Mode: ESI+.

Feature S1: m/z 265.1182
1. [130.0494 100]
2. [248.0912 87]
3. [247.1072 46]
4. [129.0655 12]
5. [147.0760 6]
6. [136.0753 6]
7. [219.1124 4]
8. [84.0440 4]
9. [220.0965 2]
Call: [M+H]+ of C13H16N2O4. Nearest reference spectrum Phenylacetylglutamine, NC(=O)CCC(NC(=O)Cc1ccccc1)C(=O)O; the fit is partial, so an isomer is as likely. (Carboxylic acids and derivatives). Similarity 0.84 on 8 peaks. RT = 4.9 min.
Peak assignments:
  248.0912 C13H14NO4+
  247.1072 C13H15N2O3+
  147.0760 C5H11N2O3+
  136.0753 C8H10NO+
  130.0494 C5H8NO3+
  129.0655 C5H9N2O2+
  84.0440 C4H6NO+

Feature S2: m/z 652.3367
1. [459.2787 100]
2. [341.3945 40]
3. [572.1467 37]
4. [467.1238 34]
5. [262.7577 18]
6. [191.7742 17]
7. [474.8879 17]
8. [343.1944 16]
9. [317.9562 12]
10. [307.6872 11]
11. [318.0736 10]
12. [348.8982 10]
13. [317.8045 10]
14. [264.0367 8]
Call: Unknown. RT = 5.1 min

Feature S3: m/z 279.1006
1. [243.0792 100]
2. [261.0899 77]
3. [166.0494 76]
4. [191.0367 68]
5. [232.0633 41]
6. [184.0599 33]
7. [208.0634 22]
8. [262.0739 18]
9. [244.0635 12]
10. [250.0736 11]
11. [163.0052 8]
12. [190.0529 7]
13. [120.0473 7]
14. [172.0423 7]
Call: Ion C10H19N2O5S+, likely [M+H]+ of C10H18N2O5S; structure open. RT = 4.6 min.
Peak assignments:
  262.0739 C10H16NO5S+
  261.0899 C10H17N2O4S+
  250.0736 C9H16NO5S+
  244.0635 C10H14NO4S+
  243.0792 C10H15N2O3S+
  232.0633 C9H14NO4S+
  208.0634 C7H14NO4S+
  191.0367 C7H11O4S+
  190.0529 C7H12NO3S+
  184.0599 C8H10NO4+
  172.0423 C7H10NO2S+
  166.0494 C8H8NO3+
  163.0052 C5H7O4S+
  120.0473 C4H10NOS+

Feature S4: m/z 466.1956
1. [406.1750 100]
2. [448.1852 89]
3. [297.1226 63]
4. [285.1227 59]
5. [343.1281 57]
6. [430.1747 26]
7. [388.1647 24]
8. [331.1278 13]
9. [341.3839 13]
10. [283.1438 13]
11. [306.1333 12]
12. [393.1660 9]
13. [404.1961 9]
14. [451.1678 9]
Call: Ion C25H28N3O6+, likely [M+H]+ of C25H27N3O6; structure open. RT = 8.5 min.
Chance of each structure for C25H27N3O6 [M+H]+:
  Uroerythrin, C=CC1=C(C)C(=O)N=C1C=c1[nH]c(=Cc2[nH]c(O)c(C)c2CCC(=O)O)c(CCC(=O)O)c1C 0.25
  C=CC1=C(C)C(=Cc2[nH]c(C=C3NC(=O)C(C)=C3CCC(=O)O)c(CCC(=O)O)c2C)NC1=O 0.23
  something else 0.52
Peak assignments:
  448.1852 C25H26N3O5+
  430.1747 C25H24N3O4+
  406.1750 C23H24N3O4+
  404.1961 C24H26N3O3+
  388.1647 C23H22N3O3+
  343.1281 C18H19N2O5+
  331.1278 C17H19N2O5+
  306.1333 C16H20NO5+
  297.1226 C17H17N2O3+
  285.1227 C16H17N2O3+
  283.1438 C17H19N2O2+

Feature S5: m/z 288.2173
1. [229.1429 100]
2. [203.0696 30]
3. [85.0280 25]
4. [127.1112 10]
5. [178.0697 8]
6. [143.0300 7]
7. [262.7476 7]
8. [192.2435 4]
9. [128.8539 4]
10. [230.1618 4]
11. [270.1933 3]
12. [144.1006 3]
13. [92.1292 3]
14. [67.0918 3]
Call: Ion formula C15H30NO4+; adduct and structure open. RT = 7.4 min.
Peak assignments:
  229.1429 C12H21O4+
  127.1112 C8H15O+
  85.0280 C4H5O2+

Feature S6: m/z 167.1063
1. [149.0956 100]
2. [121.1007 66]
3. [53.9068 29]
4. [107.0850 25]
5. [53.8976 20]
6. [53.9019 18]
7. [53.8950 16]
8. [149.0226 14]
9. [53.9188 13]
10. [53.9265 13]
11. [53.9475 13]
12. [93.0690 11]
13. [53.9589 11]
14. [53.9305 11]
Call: Ion C10H15O2+, likely [M+H]+ of C10H14O2; structure open. RT = 5.0 min.
Peak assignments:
  149.0956 C10H13O+
  121.1007 C9H13+
  107.0850 C8H11+
  93.0690 C7H9+

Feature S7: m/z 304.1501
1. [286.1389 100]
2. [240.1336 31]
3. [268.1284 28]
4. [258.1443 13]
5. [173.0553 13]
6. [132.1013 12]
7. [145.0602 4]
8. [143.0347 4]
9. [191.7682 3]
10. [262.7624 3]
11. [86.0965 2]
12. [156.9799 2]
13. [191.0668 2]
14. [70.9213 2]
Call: Ion C12H22N3O6+, likely [M+H]+ of C12H21N3O6; structure open. RT = 3.5 min.
Peak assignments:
  286.1389 C12H20N3O5+
  268.1284 C12H18N3O4+
  258.1443 C11H20N3O4+
  240.1336 C11H18N3O3+
  173.0553 C6H9N2O4+
  145.0602 C5H9N2O3+
  132.1013 C6H14NO2+

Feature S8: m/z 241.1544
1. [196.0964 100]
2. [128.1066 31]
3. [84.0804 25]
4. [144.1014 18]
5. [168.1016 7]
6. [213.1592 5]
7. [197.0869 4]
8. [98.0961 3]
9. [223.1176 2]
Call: Ion formula C12H21N2O3+; adduct and structure open. RT = 1.3 min.
Peak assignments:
  213.1592 C11H21N2O2+
  196.0964 C10H14NO3+
  168.1016 C9H14NO2+
  144.1014 C7H14NO2+
  128.1066 C7H14NO+
  84.0804 C5H10N+

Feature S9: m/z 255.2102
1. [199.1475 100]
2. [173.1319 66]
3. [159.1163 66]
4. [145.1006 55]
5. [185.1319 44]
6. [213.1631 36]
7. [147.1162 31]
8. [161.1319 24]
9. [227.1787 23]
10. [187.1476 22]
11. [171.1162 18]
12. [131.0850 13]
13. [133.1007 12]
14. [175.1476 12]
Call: Ion formula C19H27+; adduct and structure open. May be an in-source fragment. RT = 8.7 min.
Peak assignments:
  227.1787 C17H23+
  213.1631 C16H21+
  199.1475 C15H19+
  187.1476 C14H19+
  185.1319 C14H17+
  175.1476 C13H19+
  173.1319 C13H17+
  171.1162 C13H15+
  161.1319 C12H17+
  159.1163 C12H15+
  147.1162 C11H15+
  145.1006 C11H13+
  133.1007 C10H13+
  131.0850 C10H11+

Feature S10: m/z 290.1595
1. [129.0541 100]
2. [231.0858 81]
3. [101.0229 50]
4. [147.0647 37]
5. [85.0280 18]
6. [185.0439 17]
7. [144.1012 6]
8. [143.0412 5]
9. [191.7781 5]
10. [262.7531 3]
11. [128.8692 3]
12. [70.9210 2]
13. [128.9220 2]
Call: Ion formula C13H24NO6+; adduct and structure open. RT = 3.9 min.
Peak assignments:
  231.0858 C10H15O6+
  147.0647 C6H11O4+
  144.1012 C7H14NO2+
  129.0541 C6H9O3+
  101.0229 C4H5O3+
  85.0280 C4H5O2+

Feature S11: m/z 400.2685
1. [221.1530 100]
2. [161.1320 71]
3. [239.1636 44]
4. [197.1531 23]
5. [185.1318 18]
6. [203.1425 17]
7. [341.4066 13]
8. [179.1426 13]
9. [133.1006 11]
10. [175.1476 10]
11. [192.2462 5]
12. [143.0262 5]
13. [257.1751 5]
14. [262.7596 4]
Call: Ion formula C21H38NO6+; adduct and structure open. Likely class: Fatty Acyls. RT = 6.9 min.
Peak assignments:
  239.1636 C14H23O3+
  221.1530 C14H21O2+
  203.1425 C14H19O+
  197.1531 C12H21O2+
  185.1318 C14H17+
  179.1426 C12H19O+
  175.1476 C13H19+
  161.1320 C12H17+
  133.1006 C10H13+

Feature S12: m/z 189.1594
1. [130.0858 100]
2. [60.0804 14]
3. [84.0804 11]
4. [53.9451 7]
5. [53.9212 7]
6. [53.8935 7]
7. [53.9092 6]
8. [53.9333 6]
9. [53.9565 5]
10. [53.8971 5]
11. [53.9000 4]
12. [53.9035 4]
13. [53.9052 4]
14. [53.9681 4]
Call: Ion formula C9H21N2O2+; adduct and structure open. Likely class: Carboxylic acids and derivatives. RT = 0.9 min.
Chance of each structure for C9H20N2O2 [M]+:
  Nepsilon,nepsilon,nepsilon-trimethyllysine, C[N+](C)(C)CCCCC(N)C(=O)[O-] 0.41
  something else 0.59
Peak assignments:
  130.0858 C6H12NO2+
  84.0804 C5H10N+
  60.0804 C3H10N+

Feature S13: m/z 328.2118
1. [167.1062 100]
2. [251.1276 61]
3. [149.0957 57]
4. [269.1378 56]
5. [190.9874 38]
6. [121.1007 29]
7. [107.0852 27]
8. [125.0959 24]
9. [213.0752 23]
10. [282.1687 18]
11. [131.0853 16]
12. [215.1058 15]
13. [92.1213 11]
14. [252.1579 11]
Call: Ion formula C17H30NO5+; adduct and structure open. RT = 6.3 min.
Peak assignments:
  282.1687 C15H24NO4+
  269.1378 C14H21O5+
  252.1579 C14H22NO3+
  251.1276 C14H19O4+
  215.1058 C14H15O2+
  213.0752 C10H13O5+
  167.1062 C10H15O2+
  149.0957 C10H13O+
  131.0853 C10H11+
  125.0959 C8H13O+
  121.1007 C9H13+
  107.0852 C8H11+

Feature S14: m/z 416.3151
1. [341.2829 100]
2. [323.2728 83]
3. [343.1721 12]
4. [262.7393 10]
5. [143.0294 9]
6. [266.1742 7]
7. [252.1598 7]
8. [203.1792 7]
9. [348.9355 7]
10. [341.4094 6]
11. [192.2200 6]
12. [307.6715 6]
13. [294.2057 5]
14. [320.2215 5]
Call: Glycolithocholic acid, CC(CCC(=O)NCC(=O)O)C1CCC2C3CCC4CC(O)CCC4(C)C3CCC12C or a close isomer (C26H43NO4, [M+H-H2O]+). Likely class: Steroids and steroid derivatives. RT = 9.4 min.
Chance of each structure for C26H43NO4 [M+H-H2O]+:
  Glycolithocholic acid, CC(CCC(=O)NCC(=O)O)C1CCC2C3CCC4CC(O)CCC4(C)C3CCC12C 0.31
  something else 0.69
Peak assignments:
  341.2829 C24H37O+
  323.2728 C24H35+
  320.2215 C19H30NO3+
  294.2057 C17H28NO3+
  266.1742 C15H24NO3+
  252.1598 C14H22NO3+
  203.1792 C15H23+

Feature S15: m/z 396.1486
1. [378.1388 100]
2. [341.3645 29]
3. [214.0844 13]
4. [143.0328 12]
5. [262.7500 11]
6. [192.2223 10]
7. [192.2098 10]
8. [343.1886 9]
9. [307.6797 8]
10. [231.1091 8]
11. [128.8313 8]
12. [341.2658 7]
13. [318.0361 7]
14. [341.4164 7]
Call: Unknown. RT = 1.7 min

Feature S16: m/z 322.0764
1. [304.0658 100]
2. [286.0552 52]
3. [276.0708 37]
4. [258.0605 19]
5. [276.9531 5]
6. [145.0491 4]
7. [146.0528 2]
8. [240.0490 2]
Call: Ion formula C11H16NO10+; adduct and structure open. Likely class: Carboxylic acids and derivatives. RT = 1.3 min.
Peak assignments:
  304.0658 C11H14NO9+
  286.0552 C11H12NO8+
  276.0708 C10H14NO8+
  258.0605 C10H12NO7+
  145.0491 C6H9O4+

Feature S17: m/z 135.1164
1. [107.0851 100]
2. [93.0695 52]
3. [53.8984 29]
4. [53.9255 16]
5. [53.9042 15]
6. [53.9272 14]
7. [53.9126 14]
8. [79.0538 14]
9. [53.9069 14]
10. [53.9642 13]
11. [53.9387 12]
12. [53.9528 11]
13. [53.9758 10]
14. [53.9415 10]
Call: Ion formula C10H15+; adduct and structure open. RT = 7.7 min.
Peak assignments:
  107.0851 C8H11+
  93.0695 C7H9+
  79.0538 C6H7+

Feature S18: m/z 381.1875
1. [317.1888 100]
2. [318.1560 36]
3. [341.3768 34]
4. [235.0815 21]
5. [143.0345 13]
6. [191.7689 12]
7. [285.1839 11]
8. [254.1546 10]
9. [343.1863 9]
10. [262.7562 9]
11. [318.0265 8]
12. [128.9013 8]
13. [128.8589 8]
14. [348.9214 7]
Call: Unknown. RT = 4.6 min

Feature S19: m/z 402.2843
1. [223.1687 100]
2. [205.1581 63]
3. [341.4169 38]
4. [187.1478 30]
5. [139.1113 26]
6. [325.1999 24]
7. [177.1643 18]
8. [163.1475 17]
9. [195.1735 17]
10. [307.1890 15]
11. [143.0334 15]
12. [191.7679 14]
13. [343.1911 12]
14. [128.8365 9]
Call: Ion formula C21H40NO6+; adduct and structure open. RT = 6.9 min.
Peak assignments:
  325.1999 C18H29O5+
  307.1890 C18H27O4+
  223.1687 C14H23O2+
  205.1581 C14H21O+
  195.1735 C13H23O+
  187.1478 C14H19+
  177.1643 C13H21+
  163.1475 C12H19+
  139.1113 C9H15O+

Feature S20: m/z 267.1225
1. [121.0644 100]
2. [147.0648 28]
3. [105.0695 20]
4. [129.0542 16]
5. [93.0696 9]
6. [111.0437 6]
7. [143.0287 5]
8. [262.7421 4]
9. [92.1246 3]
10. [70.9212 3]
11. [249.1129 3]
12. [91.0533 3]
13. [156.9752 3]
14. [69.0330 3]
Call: Ion formula C14H19O5+; adduct and structure open. RT = 9.5 min.
Peak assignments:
  147.0648 C6H11O4+
  129.0542 C6H9O3+
  121.0644 C8H9O+
  111.0437 C6H7O2+
  105.0695 C8H9+
  93.0696 C7H9+

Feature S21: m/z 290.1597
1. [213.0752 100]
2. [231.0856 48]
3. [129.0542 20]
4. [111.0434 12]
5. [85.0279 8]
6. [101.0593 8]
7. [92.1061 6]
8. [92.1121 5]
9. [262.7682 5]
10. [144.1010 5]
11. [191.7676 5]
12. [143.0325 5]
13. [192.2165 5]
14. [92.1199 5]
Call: Ion formula C13H24NO6+; adduct and structure open. Likely class: Fatty Acyls. RT = 2.2 min.
Peak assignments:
  231.0856 C10H15O6+
  213.0752 C10H13O5+
  144.1010 C7H14NO2+
  129.0542 C6H9O3+
  111.0434 C6H7O2+
  101.0593 C5H9O2+
  85.0279 C4H5O2+

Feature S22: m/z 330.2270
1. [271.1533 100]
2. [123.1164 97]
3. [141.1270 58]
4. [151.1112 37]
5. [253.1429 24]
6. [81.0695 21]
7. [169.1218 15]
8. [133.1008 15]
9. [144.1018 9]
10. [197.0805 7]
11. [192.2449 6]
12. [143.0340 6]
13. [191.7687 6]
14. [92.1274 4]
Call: Ion formula C17H32NO5+; adduct and structure open. RT = 7.1 min.
Peak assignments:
  271.1533 C14H23O5+
  253.1429 C14H21O4+
  169.1218 C10H17O2+
  151.1112 C10H15O+
  144.1018 C7H14NO2+
  141.1270 C9H17O+
  133.1008 C10H13+
  123.1164 C9H15+
  81.0695 C6H9+

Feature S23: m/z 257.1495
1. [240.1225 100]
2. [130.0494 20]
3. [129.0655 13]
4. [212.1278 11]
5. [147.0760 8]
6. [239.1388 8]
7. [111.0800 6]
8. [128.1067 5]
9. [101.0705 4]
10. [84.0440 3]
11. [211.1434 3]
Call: Ion C12H21N2O4+, likely [M+H]+ of C12H20N2O4; structure open. RT = 5.8 min.
Peak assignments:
  240.1225 C12H18NO4+
  239.1388 C12H19N2O3+
  212.1278 C11H18NO3+
  147.0760 C5H11N2O3+
  130.0494 C5H8NO3+
  129.0655 C5H9N2O2+
  128.1067 C7H14NO+
  111.0800 C7H11O+

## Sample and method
Organism: Homo sapiens
Mass spectrometer: LTQ Orbitrap
Study design: Postprandial urine metabolomics in a randomized, single-blinded, two-arm trial of bilberry (Vaccinium myrtillus) and blueberry (Vaccinium corymbosum) supplements. Urine was collected at baseline and several times after intake to follow metabolite kinetics. The data were used to test feature-based molecular networking with nutrition-specific spectral libraries.
Material: urine
Method: positive ionization, DDA, LTQ Orbitrap
Treatment: bilberry (Vaccinium myrtillus) supplement
Time: 0 min
Title: FBMN Bilberry Blueberry Intervention Human Trial Urine
